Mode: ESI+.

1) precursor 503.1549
339.107 7.8 "C16H19O8+"; 321.096 4.5 "C16H17O7+"; 195.065 2.5
177.055 100.0 "C10H9O3+"; 145.028 33.0 "C9H5O2+"; 117.033 3.5
81.034 3.5
Assignment: Composition C25H27O11+; not identified further. Likely class: Cinnamic acids and derivatives. Estimated probability 1.00.

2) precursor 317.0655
317.065 100.0 "C16H13O7+ (precursor)"; 302.042 73.3 "C15H10O7+•"; 186.016 2.1
168.005 3.2; 79.022 2.0
Assignment: Composition C16H13O7+; not identified further. Estimated probability 1.00.

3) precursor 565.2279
339.108 11.0 "C16H19O8+"; 321.097 3.4; 177.055 100.0 "C10H9O3+"
145.029 26.5 "C9H5O2+"; 117.034 2.3
Assignment: Composition C28H37O12+; not identified further. Estimated probability 0.97.

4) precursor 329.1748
329.174 44.1 "C20H25O4+ (precursor)"; 301.180 84.0 "C19H25O3+ loss of CO"; 283.169 58.6 "C19H23O2+ loss of CH2O2"
273.184 100.0 "C18H25O2+ loss of C2O2"; 267.174 56.2 "C19H23O+ loss of CH2O3"; 259.096 48.2 "C15H15O4+ loss of C5H10"
215.107 95.4 "C14H15O2+"; 197.096 31.3 "C14H13O+"; 98.984 42.6
Assignment: Composition C20H25O4+; not identified further. May be an in-source fragment. Estimated probability 1.00.

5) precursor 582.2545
339.106 17.3; 321.096 5.0 "C16H17O7+"; 195.065 2.5
177.054 100.0 "C10H9O3+"; 145.028 20.7 "C9H5O2+"; 92.027 3.3
Assignment: Ion C28H40NO12+, likely [M+NH4]+ of C28H36O12; structure open. Likely class: Fatty Acyls. Estimated probability 0.99.
Possible structures for C28H36O12 [M+NH4]+ (probability): COc1cc(C=CC(=O)OCC2OC(OCCC=CCC3C(=O)CCC3CC(=O)O)C(O)C(O)C2O)ccc1O 16%; something else 84%

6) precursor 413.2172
209.154 15.0 "C13H21O2+"; 191.143 46.9 "C13H19O+"; 149.133 10.5 "C11H17+"
137.096 42.1 "C9H13O+"; 135.081 7.5 "C9H11O+"; 133.101 100.0 "C10H13+"
107.086 11.7 "C8H11+"; 92.028 7.6
Assignment: Composition C21H33O8+; not identified further. Likely class: Fatty Acyls. Estimated probability 0.99.

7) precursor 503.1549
321.097 9.0 "C16H17O7+"; 177.055 100.0 "C10H9O3+"; 145.029 24.8 "C9H5O2+"
92.026 9.0
Assignment: Ion C25H27O11+, likely [M+H]+ of C25H26O11; structure open. Likely class: Cinnamic acids and derivatives. Estimated probability 0.95.
Possible structures for C25H26O11 [M+H]+ (probability): COc1cc(C=CC(=O)OCC2OC(OC(=Cc3ccccc3)C(=O)O)C(O)C(O)C2O)ccc1O (in silico) 7%; COc1cc(C=CC(=O)OCC2OC(Oc3ccccc3C=CC(=O)O)C(O)C(O)C2O)ccc1O (in silico) 5%; COc1cc(C=CC(=O)OCC2OC(OC(=O)C=Cc3ccc(O)cc3)C(O)C(O)C2O)ccc1O (in silico) 4%; something else 84%

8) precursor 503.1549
339.108 5.2 "C16H19O8+"; 321.098 4.5 "C16H17O7+"; 177.054 100.0 "C10H9O3+"
145.028 31.0 "C9H5O2+"; 81.034 4.7 "C5H5O+"
Assignment: Composition C25H27O11+; not identified further. Likely class: Cinnamic acids and derivatives. Estimated probability 1.00.

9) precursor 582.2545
339.108 15.4 "C16H19O8+"; 321.098 4.5 "C16H17O7+"; 177.055 100.0 "C10H9O3+"
145.029 18.9 "C9H5O2+"
Assignment: Ion C28H40NO12+, likely [M+NH4]+ of C28H36O12; structure open. Estimated probability 0.99.
Possible structures for C28H36O12 [M+NH4]+ (probability): COc1cc(C=CC(=O)OCC2OC(OCCC=CCC3C(=O)CCC3CC(=O)O)C(O)C(O)C2O)ccc1O 16%; something else 84%

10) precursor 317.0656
317.066 100.0 "C16H13O7+ (precursor)"; 302.043 77.6 "C15H10O7+•"; 186.016 2.6
168.006 2.6; 92.026 2.7
Assignment: Composition C16H13O7+; not identified further. Estimated probability 1.00.

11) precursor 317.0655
317.065 100.0 "C16H13O7+ (precursor)"; 302.042 76.6 "C15H10O7+•"; 186.016 1.6
168.005 2.7
Assignment: Composition C16H13O7+; not identified further. Likely class: Flavonoids. Estimated probability 1.00.

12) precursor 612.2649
369.118 18.1 "C17H21O9+"; 351.106 6.6; 207.065 100.0 "C11H11O4+"
175.039 27.5 "C10H7O3+"; 147.044 6.6 "C9H7O2+"; 92.027 6.9
Assignment: Ion C29H42NO13+, likely [M+NH4]+ of C29H38O13; structure open. Estimated probability 0.99.
Possible structures for C29H38O13 [M+NH4]+ (probability): COc1cc(C=CC(=O)OCC2OC(OCCC=CCC3C(=O)CCC3CC(=O)O)C(O)C(O)C2O)cc(OC)c1O (in silico) 13%; something else 87%

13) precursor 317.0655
317.065 100.0 "C16H13O7+ (precursor)"; 302.042 69.2 "C15H10O7+•"; 92.027 5.1
79.022 5.8
Assignment: Composition C16H13O7+; not identified further. Estimated probability 1.00.

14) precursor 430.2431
251.164 100.0 "C15H23O3+"; 149.096 31.6 "C10H13O+"; 85.065 62.7 "C5H9O+"
57.070 43.9 "C4H9+"
Assignment: Ion C21H36NO8+, likely [M+NH4]+ of C21H32O8; structure open. Estimated probability 0.99.

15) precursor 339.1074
339.107 11.7 "C16H19O8+ (precursor)"; 321.096 9.1 "C16H17O7+ loss of H2O"; 177.054 100.0 "C10H9O3+"
145.028 43.5 "C9H5O2+"; 92.028 16.9; 81.034 6.8 "C5H5O+"
Assignment: Composition C16H19O8+; not identified further. May be an in-source fragment. Estimated probability 0.99.

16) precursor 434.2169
434.215 100.0 "C23H32NO7+ (precursor)"; 102.055 70.9 "C4H8NO2+"; 74.060 45.4 "C3H8NO+"
56.050 36.4 "C3H6N+"
Assignment: Composition C23H32NO7+; not identified further. Estimated probability 0.92.

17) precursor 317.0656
317.066 100.0 "C16H13O7+ (precursor)"; 302.043 74.9 "C15H10O7+•"; 186.016 1.9
168.006 2.4; 92.027 3.7
Assignment: Composition C16H13O7+; not identified further. Estimated probability 1.00.

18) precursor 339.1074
339.107 11.0 "C16H19O8+ (precursor)"; 321.096 7.1 "C16H17O7+ loss of H2O"; 177.055 100.0 "C10H9O3+"
145.029 37.6 "C9H5O2+"; 81.034 5.4 "C5H5O+"
Assignment: Composition C16H19O8+; not identified further. Likely class: Cinnamic acids and derivatives. May be an in-source fragment. Estimated probability 1.00.

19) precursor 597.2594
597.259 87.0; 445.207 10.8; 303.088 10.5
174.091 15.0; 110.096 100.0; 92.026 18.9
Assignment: Not annotated.

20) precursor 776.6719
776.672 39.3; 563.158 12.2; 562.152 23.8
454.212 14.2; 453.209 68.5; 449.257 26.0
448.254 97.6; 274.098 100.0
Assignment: Unknown.

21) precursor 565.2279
339.107 11.8 "C16H19O8+"; 321.096 4.4 "C16H17O7+"; 177.054 100.0 "C10H9O3+"
145.028 26.3 "C9H5O2+"; 117.033 2.4; 81.034 2.1
Assignment: Composition C28H37O12+; not identified further. Estimated probability 0.97.

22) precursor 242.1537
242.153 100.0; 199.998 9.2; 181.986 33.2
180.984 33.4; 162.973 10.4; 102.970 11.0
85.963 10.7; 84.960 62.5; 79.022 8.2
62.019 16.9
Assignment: No confident match or formula.

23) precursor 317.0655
317.065 100.0 "C16H13O7+ (precursor)"; 302.042 69.9 "C15H10O7+•"; 299.055 1.5
271.061 2.0; 186.016 1.8; 168.005 3.3
92.026 2.5; 79.022 3.6
Assignment: Composition C16H13O7+; not identified further. Likely class: Flavonoids. Estimated probability 1.00.

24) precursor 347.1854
347.186 19.5 "C20H27O5+ (precursor)"; 329.175 29.8 "C20H25O4+ loss of H2O"; 285.185 100.0 "C19H25O2+ loss of CH2O3"
283.169 16.9 "C19H23O2+ loss of CH2O2 + H2O"; 267.175 42.4 "C19H23O+ loss of CH4O4"; 92.027 26.8
Assignment: Composition C20H27O5+; not identified further. Estimated probability 1.00.

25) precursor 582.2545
339.108 16.5 "C16H19O8+"; 321.097 4.6 "C16H17O7+"; 177.055 100.0 "C10H9O3+"
145.029 19.5 "C9H5O2+"; 92.029 3.8
Assignment: Ion C28H40NO12+, likely [M+NH4]+ of C28H36O12; structure open. Likely class: Fatty Acyls. Estimated probability 0.99.
Possible structures for C28H36O12 [M+NH4]+ (probability): COc1cc(C=CC(=O)OCC2OC(OCCC=CCC3C(=O)CCC3CC(=O)O)C(O)C(O)C2O)ccc1O 16%; something else 84%

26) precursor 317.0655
317.065 100.0 "C16H13O7+ (precursor)"; 302.042 74.9 "C15H10O7+•"; 186.015 1.9
168.005 3.0
Assignment: Composition C16H13O7+; not identified further. Likely class: Flavonoids. Estimated probability 1.00.

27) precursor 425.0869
425.086 68.1 "C22H17O9+ (precursor)"; 303.049 15.4 "C15H11O7+"; 273.039 100.0 "C14H9O6+"
123.044 18.4 "C7H7O2+"; 92.029 29.3
Assignment: Ion C22H17O9+, likely [M+H]+ of C22H16O9; structure open. Likely class: Flavonoids. Estimated probability 0.97.
Possible structures for C22H16O9 [M+H]+ (probability): O=c1oc2cc(O)c3c(c2c2cc(O)c(O)cc12)OC(c1ccc(O)c(O)c1)C(O)C3 48%; something else 52%

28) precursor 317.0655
317.065 100.0 "C16H13O7+ (precursor)"; 302.042 75.7 "C15H10O7+•"; 168.005 2.6
79.022 4.3
Assignment: Composition C16H13O7+; not identified further. Likely class: Flavonoids. Estimated probability 1.00.

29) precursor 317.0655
317.065 100.0 "C16H13O7+ (precursor)"; 302.042 75.2 "C15H10O7+•"; 186.016 1.9
168.005 2.7
Assignment: Composition C16H13O7+; not identified further. Estimated probability 1.00.

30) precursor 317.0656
317.065 100.0 "C16H13O7+ (precursor)"; 302.041 66.0 "C15H10O7+•"; 137.132 4.0
92.026 5.2
Assignment: Composition C16H13O7+; not identified further. Estimated probability 1.00.

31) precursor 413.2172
209.154 12.6 "C13H21O2+"; 191.143 47.0 "C13H19O+"; 173.133 11.0 "C13H17+"
149.132 12.1 "C11H17+"; 137.096 57.2 "C9H13O+"; 135.080 9.4 "C9H11O+"
133.101 100.0 "C10H13+"; 107.086 15.9 "C8H11+"; 92.030 16.3
Assignment: Ion C21H33O8+, likely [M+H]+ of C21H32O8; structure open. Likely class: Fatty Acyls. Estimated probability 0.99.
Possible structures for C21H32O8 [M+H]+ (probability): CC(=O)OCC1OC(OC(C)C=CC2C(C)=CC(=O)CC2(C)C)C(O)C(O)C1O 22%; something else 78%

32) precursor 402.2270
402.226 100.0 "C23H32NO5+ (precursor)"; 314.174 8.8; 92.026 6.8
70.066 92.8 "C4H8N+"
Assignment: Composition C23H32NO5+; not identified further. Estimated probability 0.94.

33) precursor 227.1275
227.128 100.0 "C12H19O4+ (precursor)"; 181.951 14.4; 181.122 17.3 "C11H17O2+ loss of CH2O2"
167.003 14.0; 163.112 75.8 "C11H15O+ loss of CH2O2 + H2O"; 158.953 20.7
145.101 24.6 "C11H13+ loss of CH6O4"; 135.117 48.3 "C10H15+ loss of C2H4O4"; 107.085 20.6 "C8H11+"
95.086 27.3 "C7H11+"; 93.070 17.9 "C7H9+"; 92.030 20.7
Assignment: Ion C12H19O4+, likely [M+H]+ of C12H18O4; structure open. Estimated probability 0.82.
